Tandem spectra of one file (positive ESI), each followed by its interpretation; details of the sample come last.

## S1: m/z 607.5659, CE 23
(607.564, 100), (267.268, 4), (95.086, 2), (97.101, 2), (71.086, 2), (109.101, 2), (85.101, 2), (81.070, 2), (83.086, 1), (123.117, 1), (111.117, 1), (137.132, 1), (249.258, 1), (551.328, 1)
The ion is C39H75O4+. Confidence 1.00. tR 561 s.
Fragment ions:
607.564 precursor
267.268 C18H35O+
249.258 C18H33+
137.132 C10H17+
123.117 C9H15+
111.117 C8H15+
109.101 C8H13+
97.101 C7H13+
95.086 C7H11+
85.101 C6H13+
83.086 C6H11+
81.070 C6H9+
71.086 C5H11+

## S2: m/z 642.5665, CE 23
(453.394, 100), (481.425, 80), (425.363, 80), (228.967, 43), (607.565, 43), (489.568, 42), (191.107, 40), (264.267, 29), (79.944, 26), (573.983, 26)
Ion formula probably C38H76NO6+. tR 561 s.
Fragment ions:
481.425 C30H57O4+
453.394 C28H53O4+
425.363 C26H49O4+
191.107 C12H15O2+

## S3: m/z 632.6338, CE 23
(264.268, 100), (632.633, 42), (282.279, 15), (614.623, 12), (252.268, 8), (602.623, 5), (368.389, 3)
The ion is C42H82NO2+. Confidence 1.00. tR 555 s.
Fragment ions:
632.633 precursor
614.623 C42H80NO+ loss of H2O
602.623 C41H80NO+ loss of CH2O
282.279 C18H36NO+
264.268 C18H34N+
252.268 C17H34N+

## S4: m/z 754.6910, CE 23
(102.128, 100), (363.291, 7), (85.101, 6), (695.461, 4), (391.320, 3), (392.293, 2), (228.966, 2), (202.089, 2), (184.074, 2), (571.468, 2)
The ion is C46H92NO6+. Confidence 0.90. tR 560 s.
Fragment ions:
85.101 C6H13+

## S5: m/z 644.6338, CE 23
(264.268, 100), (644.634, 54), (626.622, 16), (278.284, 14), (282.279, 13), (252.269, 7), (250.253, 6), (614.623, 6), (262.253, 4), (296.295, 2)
[M+H-H2O]+ of Cer 18:1;O2/25:1, C43H83NO3 (rule-based lipid annotation). tR 547 s.
Fragment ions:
644.634 precursor
626.622 C43H80NO+ loss of H2O
614.623 C42H80NO+ loss of CH2O
282.279 C18H36NO+
278.284 C19H36N+
264.268 C18H34N+
252.269 C17H34N+
250.253 C17H32N+

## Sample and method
Organism or sample type: Homo sapiens
Mass spectrometer: Thermo Orbitrap Exploris 240
Strain: HFF-hTERT fibroblasts
Time: 48 hours post infection
Material: cultured fibroblast cells
Treatment: HCMV infection (TB40/E-GFP)
Run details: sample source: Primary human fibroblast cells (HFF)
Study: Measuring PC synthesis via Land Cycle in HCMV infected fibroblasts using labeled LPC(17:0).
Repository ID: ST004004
